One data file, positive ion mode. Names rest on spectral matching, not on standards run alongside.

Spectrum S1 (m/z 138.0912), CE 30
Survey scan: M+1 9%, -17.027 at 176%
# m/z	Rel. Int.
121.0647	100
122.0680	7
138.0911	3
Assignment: Ion formula C8H12NO+; adduct and structure open. (p = 1.00). Retention time: 0.4 min.
Assigned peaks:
- m/z 121.0647 C8H9O+ loss of NH3
- m/z 138.0911 C8H12NO+ precursor

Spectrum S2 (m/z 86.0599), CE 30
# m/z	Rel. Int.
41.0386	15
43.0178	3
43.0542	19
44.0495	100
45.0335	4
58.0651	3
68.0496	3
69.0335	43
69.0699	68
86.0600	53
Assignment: Likely formula C4H7NO ([M+H]+, ion C4H8NO+). (p = 0.98). Retention time: 0.5 min.
Assigned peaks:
- m/z 41.0386 C3H5+ loss of CH3NO
- m/z 43.0542 C3H7+ loss of HNCO
- m/z 44.0495 C2H6N+ loss of C2H2O
- m/z 69.0335 C4H5O+ loss of NH3
- m/z 86.0600 C4H8NO+ precursor

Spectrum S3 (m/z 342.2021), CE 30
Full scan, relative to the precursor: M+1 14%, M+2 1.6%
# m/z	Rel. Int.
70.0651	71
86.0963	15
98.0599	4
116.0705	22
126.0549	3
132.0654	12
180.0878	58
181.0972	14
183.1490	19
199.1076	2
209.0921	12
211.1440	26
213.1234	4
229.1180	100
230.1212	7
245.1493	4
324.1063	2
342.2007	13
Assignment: Likely formula C16H27N3O5 ([M+H]+, ion C16H28N3O5+). Likely class: Carboxylic acids and derivatives. (p = 1.00). Retention time: 0.6 min.
Structure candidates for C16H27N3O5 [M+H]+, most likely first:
- CC(C)CC(N)C(=O)N1CCCC1C(=O)N1CC(O)CC1C(=O)O (0.09)
- CCC(C)C(N)C(=O)N1CCCC1C(=O)N1CC(O)CC1C(=O)O (in silico) (0.03)
- something else (0.88)
Assigned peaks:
- m/z 70.0651 C4H8N+
- m/z 86.0963 C5H12N+
- m/z 98.0599 C5H8NO+
- m/z 116.0705 C5H10NO2+
- m/z 132.0654 C5H10NO3+
- m/z 181.0972 C9H13N2O2+ loss of C7H15NO3
- m/z 183.1490 C10H19N2O+ loss of C6H9NO4
- m/z 209.0921 C10H13N2O3+ loss of C6H15NO2
- m/z 211.1440 C11H19N2O2+ loss of C5H9NO3
- m/z 229.1180 C10H17N2O4+ loss of C6H11NO
- m/z 342.2007 C16H28N3O5+ precursor

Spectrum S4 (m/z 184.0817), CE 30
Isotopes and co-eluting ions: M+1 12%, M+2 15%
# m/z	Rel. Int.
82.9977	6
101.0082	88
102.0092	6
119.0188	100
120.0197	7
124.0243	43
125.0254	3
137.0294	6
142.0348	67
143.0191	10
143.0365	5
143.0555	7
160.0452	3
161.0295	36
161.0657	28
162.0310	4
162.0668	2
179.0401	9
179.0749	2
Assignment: No annotation. Retention time: 0.3 min.

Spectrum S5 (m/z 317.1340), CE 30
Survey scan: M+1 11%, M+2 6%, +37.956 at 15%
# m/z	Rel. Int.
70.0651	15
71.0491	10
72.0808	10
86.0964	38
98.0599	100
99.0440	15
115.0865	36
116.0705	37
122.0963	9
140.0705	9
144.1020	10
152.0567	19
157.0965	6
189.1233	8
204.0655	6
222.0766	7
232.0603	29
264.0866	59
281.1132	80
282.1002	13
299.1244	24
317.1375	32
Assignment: Likely formula C13H20N2O7 ([M+H]+, ion C13H21N2O7+). (p = 0.96). Retention time: 0.6 min.
Assigned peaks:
- m/z 70.0651 C4H8N+
- m/z 71.0491 C4H7O+
- m/z 72.0808 C4H10N+
- m/z 86.0964 C5H12N+
- m/z 98.0599 C5H8NO+
- m/z 99.0440 C5H7O2+
- m/z 115.0865 C5H11N2O+
- m/z 116.0705 C5H10NO2+
- m/z 122.0963 C8H12N+ loss of C5H9NO7
- m/z 140.0705 C7H10NO2+ loss of C6H11NO5
- m/z 144.1020 C7H14NO2+ loss of C6H7NO5
- m/z 157.0965 C7H13N2O2+ loss of C6H8O5
- m/z 189.1233 C8H17N2O3+ loss of C5H4O4
- m/z 204.0655 C11H10NO3+ loss of C2H11NO4
- m/z 222.0766 C11H12NO4+ loss of C2H9NO3
- m/z 232.0603 C12H10NO4+ loss of CH11NO3
- m/z 264.0866 C13H14NO5+ loss of 2 H2O + NH3
- m/z 281.1132 C13H17N2O5+ loss of 2 H2O
- m/z 299.1244 C13H19N2O6+ loss of H2O
- m/z 317.1375 C13H21N2O7+ precursor

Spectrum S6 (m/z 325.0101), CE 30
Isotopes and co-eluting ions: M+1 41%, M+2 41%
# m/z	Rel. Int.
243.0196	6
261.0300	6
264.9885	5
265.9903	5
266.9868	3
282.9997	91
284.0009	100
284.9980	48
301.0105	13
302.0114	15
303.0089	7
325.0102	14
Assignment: Unknown. Retention time: 0.3 min.

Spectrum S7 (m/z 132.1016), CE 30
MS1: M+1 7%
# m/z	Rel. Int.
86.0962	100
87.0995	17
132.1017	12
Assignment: Ion formula C6H14NO2+; adduct and structure open. Likely class: Carboxylic acids and derivatives. (p = 1.00). Retention time: 0.5 min.
Assigned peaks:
- m/z 86.0962 C5H12N+ loss of CH2O2
- m/z 132.1017 C6H14NO2+ precursor

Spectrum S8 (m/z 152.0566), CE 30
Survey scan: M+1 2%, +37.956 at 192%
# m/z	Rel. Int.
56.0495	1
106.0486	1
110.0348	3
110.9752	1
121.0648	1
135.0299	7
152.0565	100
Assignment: Ion formula C5H6N5O+; adduct and structure open. (p = 1.00). Retention time: 0.5 min.
Assigned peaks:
- m/z 56.0495 C3H6N+ loss of C2N4O
- m/z 110.0348 C4H4N3O+ loss of CH2N2
- m/z 135.0299 C5H3N4O+ loss of NH3
- m/z 152.0565 C5H6N5O+ precursor

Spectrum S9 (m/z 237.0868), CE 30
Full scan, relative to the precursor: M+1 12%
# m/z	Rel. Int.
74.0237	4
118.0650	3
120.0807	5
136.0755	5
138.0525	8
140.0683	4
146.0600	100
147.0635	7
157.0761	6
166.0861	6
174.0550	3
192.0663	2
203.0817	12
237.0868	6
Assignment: Likely formula C11H12N2O4 ([M+H]+, ion C11H13N2O4+). (p = 0.93). Retention time: 0.6 min.
Structure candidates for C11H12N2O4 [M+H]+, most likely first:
- O=C(O)C1CC2(OO)c3ccccc3NC2N1 (0.22)
- NC(CC12OOC1Nc1ccccc12)C(=O)O (0.11)
- Formylkynurenine, NC(CC(=O)c1ccccc1NC=O)C(=O)O (0.08)
- O=C(O)C1CC2c3ccccc3N(O)C2(O)N1 (0.07)
- 2-amino-3-[(3S)-3-hydroperoxyindol-3-yl]propanoic acid, NC(CC1(OO)C=Nc2ccccc21)C(=O)O (0.06)
- something else (0.46)
Assigned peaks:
- m/z 74.0237 C2H4NO2+ loss of C9H9NO2
- m/z 120.0807 C8H10N+ loss of C3H3NO4
- m/z 136.0755 C8H10NO+ loss of C3H3NO3
- m/z 146.0600 C9H8NO+ loss of C2H5NO3
- m/z 157.0761 C10H9N2+ loss of CH4O4
- m/z 166.0861 C9H12NO2+ loss of C2HNO2
- m/z 237.0868 C11H13N2O4+ precursor

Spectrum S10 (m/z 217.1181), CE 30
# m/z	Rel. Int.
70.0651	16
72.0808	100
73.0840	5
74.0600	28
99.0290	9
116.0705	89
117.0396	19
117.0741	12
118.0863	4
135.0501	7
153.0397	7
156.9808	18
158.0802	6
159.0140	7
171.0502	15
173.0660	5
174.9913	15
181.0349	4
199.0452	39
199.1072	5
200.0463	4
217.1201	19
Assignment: Likely formula C9H16N2O4 ([M+H]+, ion C9H17N2O4+). Likely class: Carboxylic acids and derivatives. (p = 0.99). Retention time: 0.5 min.
Assigned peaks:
- m/z 70.0651 C4H8N+ loss of C5H9NO4
- m/z 72.0808 C4H10N+ loss of C5H7NO4
- m/z 74.0600 C3H8NO+ loss of C6H9NO3
- m/z 116.0705 C5H10NO2+ loss of C4H7NO2
- m/z 158.0802 C7H12NO3+ loss of C2H5NO
- m/z 199.1072 C9H15N2O3+ loss of H2O
- m/z 217.1201 C9H17N2O4+ precursor

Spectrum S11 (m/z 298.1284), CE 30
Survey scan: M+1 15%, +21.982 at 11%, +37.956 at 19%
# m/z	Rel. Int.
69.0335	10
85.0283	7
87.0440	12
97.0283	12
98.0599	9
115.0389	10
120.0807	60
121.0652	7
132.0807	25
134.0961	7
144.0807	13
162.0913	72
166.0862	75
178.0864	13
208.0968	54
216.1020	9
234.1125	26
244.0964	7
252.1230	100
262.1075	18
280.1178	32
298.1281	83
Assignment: Likely formula C14H19NO6 ([M+H]+, ion C14H20NO6+). (p = 0.98). Retention time: 0.6 min.
Structure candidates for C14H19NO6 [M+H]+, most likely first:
- O=C(O)C(Cc1ccccc1)NC1OC(CO)C(O)C1O (0.11)
- O=C(O)C(Cc1ccccc1)NC1OCC(O)C(O)C1O (in silico) (0.06)
- O=C(O)C(Cc1ccccc1)NCC1(O)OCC(O)C1O (0.04)
- O=C(O)C(Cc1ccccc1)NCC(=O)C(O)C(O)CO (0.04)
- something else (0.75)
Assigned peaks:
- m/z 69.0335 C4H5O+
- m/z 85.0283 C4H5O2+
- m/z 87.0440 C4H7O2+
- m/z 97.0283 C5H5O2+
- m/z 98.0599 C5H8NO+
- m/z 115.0389 C5H7O3+ loss of C9H13NO3
- m/z 120.0807 C8H10N+ loss of C6H10O6
- m/z 121.0652 C8H9O+ loss of C6H11NO5
- m/z 132.0807 C9H10N+ loss of C5H10O6
- m/z 134.0961 C9H12N+ loss of C5H8O6
- m/z 144.0807 C10H10N+ loss of C4H10O6
- m/z 162.0913 C10H12NO+ loss of C4H8O5
- m/z 166.0862 C9H12NO2+ loss of C5H8O4
- m/z 178.0864 C10H12NO2+ loss of C4H8O4
- m/z 208.0968 C11H14NO3+ loss of C3H6O3
- m/z 216.1020 C13H14NO2+ loss of CH6O4
- m/z 234.1125 C13H16NO3+ loss of CH2O2 + H2O
- m/z 244.0964 C14H14NO3+ loss of 3 H2O
- m/z 252.1230 C13H18NO4+ loss of CH2O2
- m/z 262.1075 C14H16NO4+ loss of 2 H2O
- m/z 280.1178 C14H18NO5+ loss of H2O
- m/z 298.1281 C14H20NO6+ precursor

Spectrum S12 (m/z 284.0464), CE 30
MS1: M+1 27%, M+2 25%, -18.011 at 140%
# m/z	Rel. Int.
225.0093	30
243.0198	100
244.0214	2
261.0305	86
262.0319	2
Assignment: Unassigned. Retention time: 0.4 min.

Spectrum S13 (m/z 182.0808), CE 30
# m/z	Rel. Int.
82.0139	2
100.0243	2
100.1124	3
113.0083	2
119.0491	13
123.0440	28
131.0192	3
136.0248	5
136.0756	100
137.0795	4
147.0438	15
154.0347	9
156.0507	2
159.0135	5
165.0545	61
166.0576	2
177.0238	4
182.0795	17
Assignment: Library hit: Tyrosine; C9H11NO3; [M+H]+; NC(Cc1ccc(O)cc1)C(=O)O. Compound class: Carboxylic acids and derivatives. Retention time: 0.5 min.
Assigned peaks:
- m/z 119.0491 C8H7O+ loss of CH5NO2
- m/z 123.0440 C7H7O2+ loss of C2H5NO
- m/z 136.0756 C8H10NO+ loss of CH2O2
- m/z 147.0438 C9H7O2+ loss of H2O + NH3
- m/z 165.0545 C9H9O3+ loss of NH3
- m/z 182.0795 C9H12NO3+ precursor

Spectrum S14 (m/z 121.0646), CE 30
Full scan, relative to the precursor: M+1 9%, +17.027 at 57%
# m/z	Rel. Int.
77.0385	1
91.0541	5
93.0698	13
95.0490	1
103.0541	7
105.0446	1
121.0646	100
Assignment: Ion formula C8H9O+; adduct and structure open. (p = 1.00). Retention time: 0.4 min.
Assigned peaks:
- m/z 77.0385 C6H5+ loss of C2H4O
- m/z 91.0541 C7H7+ loss of CH2O
- m/z 93.0698 C7H9+ loss of CO
- m/z 95.0490 C6H7O+ loss of C2H2
- m/z 103.0541 C8H7+ loss of H2O
- m/z 121.0646 C8H9O+ precursor

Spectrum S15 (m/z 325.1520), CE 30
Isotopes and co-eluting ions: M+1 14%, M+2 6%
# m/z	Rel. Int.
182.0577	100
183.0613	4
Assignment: Ion formula C14H26KN2O4+; adduct and structure open. This ion alone may not settle the call. (p = 0.97). Retention time: 0.4 min.
Assigned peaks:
- m/z 182.0577 C7H13KNO2+ loss of C7H13NO2

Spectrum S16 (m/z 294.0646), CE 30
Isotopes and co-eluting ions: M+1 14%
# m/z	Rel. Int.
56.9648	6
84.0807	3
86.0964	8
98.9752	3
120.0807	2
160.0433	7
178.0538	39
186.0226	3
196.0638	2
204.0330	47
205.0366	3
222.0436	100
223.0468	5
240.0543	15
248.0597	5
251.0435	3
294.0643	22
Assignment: No confident match or formula. Retention time: 0.6 min.

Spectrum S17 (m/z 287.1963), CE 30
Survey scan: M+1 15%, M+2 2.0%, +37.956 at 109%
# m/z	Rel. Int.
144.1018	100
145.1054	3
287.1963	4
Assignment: Ion formula C14H27N2O4+; adduct and structure open. Likely class: Carboxylic acids and derivatives. (p = 0.98). Retention time: 0.4 min.
Assigned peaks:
- m/z 144.1018 C7H14NO2+ loss of C7H13NO2
- m/z 287.1963 C14H27N2O4+ precursor

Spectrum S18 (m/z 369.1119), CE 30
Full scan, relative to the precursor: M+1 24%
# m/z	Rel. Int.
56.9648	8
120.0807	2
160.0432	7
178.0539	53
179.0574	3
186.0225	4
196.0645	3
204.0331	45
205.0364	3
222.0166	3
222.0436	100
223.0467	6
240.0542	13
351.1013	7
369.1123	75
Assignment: Not annotated. Retention time: 0.6 min.

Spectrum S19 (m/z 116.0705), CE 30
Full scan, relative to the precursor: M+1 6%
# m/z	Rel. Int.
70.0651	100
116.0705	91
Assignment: Ion formula C5H10NO2+; adduct and structure open. Likely class: Carboxylic acids and derivatives. May be an in-source fragment. (p = 1.00). Retention time: 0.5 min.
Assigned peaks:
- m/z 70.0651 C4H8N+ loss of CH2O2
- m/z 116.0705 C5H10NO2+ precursor

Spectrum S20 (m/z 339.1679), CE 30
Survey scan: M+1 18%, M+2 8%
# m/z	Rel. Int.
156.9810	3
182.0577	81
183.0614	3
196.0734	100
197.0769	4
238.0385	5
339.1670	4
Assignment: Unknown. Retention time: 0.4 min.

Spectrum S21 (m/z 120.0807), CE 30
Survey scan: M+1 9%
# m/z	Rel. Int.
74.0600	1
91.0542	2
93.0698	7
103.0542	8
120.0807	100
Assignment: Ion formula C8H10N+; adduct and structure open. May be an in-source fragment. (p = 1.00). Retention time: 0.5 min.
Assigned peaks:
- m/z 91.0542 C7H7+ loss of CH3N
- m/z 93.0698 C7H9+ loss of HCN
- m/z 103.0542 C8H7+ loss of NH3
- m/z 120.0807 C8H10N+ precursor

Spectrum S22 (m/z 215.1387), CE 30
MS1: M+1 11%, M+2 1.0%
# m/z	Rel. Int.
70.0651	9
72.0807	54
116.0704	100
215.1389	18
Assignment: Neutral formula C10H18N2O3 ([M+H]+); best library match Valylproline, SMILES CC(C)C(N)C(=O)N1CCCC1C(=O)O. No standard was run, so an isomer is possible. Retention time: 0.6 min.
Assigned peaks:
- m/z 70.0651 C4H8N+ pyrrolinium (proline/pyrrolidine immonium)
- m/z 72.0807 C4H10N+ valine immonium
- m/z 116.0704 C5H10NO2+ (piece *N1CCCC1C(=O)O)
- m/z 215.1389 C10H19N2O3+ precursor

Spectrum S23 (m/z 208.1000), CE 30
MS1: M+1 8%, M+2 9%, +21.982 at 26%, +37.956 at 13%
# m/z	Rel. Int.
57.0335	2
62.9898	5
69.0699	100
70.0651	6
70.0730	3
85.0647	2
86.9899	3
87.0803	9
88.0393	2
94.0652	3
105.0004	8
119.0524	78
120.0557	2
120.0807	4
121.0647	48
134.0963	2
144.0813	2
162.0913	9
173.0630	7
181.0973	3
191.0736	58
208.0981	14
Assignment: Ion formula C8H18NO3S+; adduct and structure open. Likely class: Carboxylic acids and derivatives. (p = 1.00). Retention time: 0.6 min.
Assigned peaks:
- m/z 62.9898 CH3OS+ loss of C7H15NO2
- m/z 69.0699 C5H9+ loss of C3H9NO3S
- m/z 70.0651 C4H8N+ loss of C4H10O3S
- m/z 87.0803 C5H11O+ loss of C3H7NO2S
- m/z 105.0004 C3H5O2S+ loss of C5H13NO
- m/z 119.0524 C5H11OS+ loss of C3H7NO2
- m/z 121.0647 C8H9O+ loss of H9NO2S
- m/z 173.0630 C8H13O2S+ loss of H2O + NH3
- m/z 191.0736 C8H15O3S+ loss of NH3
- m/z 208.0981 C8H18NO3S+ precursor

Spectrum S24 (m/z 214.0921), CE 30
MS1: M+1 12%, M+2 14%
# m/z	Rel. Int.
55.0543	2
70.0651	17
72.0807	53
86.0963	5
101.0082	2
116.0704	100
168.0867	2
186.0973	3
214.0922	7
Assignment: Formula only (level 4): ion C6H16NO7+; adduct uncertain. Retention time: 0.5 min.
Assigned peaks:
- m/z 70.0651 C4H8N+ loss of C2H8O7
- m/z 72.0807 C4H10N+ loss of C2H6O7
- m/z 116.0704 C5H10NO2+ loss of CH6O5
- m/z 214.0922 C6H16NO7+ precursor

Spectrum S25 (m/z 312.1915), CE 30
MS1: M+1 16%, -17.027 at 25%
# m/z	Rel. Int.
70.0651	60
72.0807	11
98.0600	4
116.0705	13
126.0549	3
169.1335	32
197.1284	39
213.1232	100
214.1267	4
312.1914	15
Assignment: Putatively Val-pro-pro (C15H25N3O4, [M+H]+): CC(C)C(N)C(=O)N1CCCC1C(=O)N1CCCC1C(=O)O. Compound class: Organic Polymers > Polypeptides. Retention time: 0.6 min.
Assigned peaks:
- m/z 70.0651 C4H8N+ pyrrolinium (proline/pyrrolidine immonium)
- m/z 72.0807 C4H10N+ valine immonium
- m/z 116.0705 C5H10NO2+ (piece *N1CCCC1C(=O)O)
- m/z 169.1335 C9H17N2O+ (piece *C1CCCN1C(=O)C(N)C(C)C)
- m/z 197.1284 C10H17N2O2+ (piece *C(=O)C1CCCN1C(=O)C(N)C(C)C)
- m/z 213.1232 C10H17N2O3+ (piece *N1CCCC1C(=O)N1CCCC1C(=O)O)
- m/z 312.1914 C15H26N3O4+ precursor

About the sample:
Species: Medicago sativa (alfalfa silage)
MS platform: Thermo Orbitrap Exploris 120
Sample: material: alfalfa silage; treatment: Lactiplantibacillus plantarum BX62 inoculation; method: positive mode; sample source: BX62 Silage; factor: BX62 inoculation; chromatography: Reversed phase; Phenomenex Kinetex HILIC (50 x 2.1 mm, 2.6 μm)
Data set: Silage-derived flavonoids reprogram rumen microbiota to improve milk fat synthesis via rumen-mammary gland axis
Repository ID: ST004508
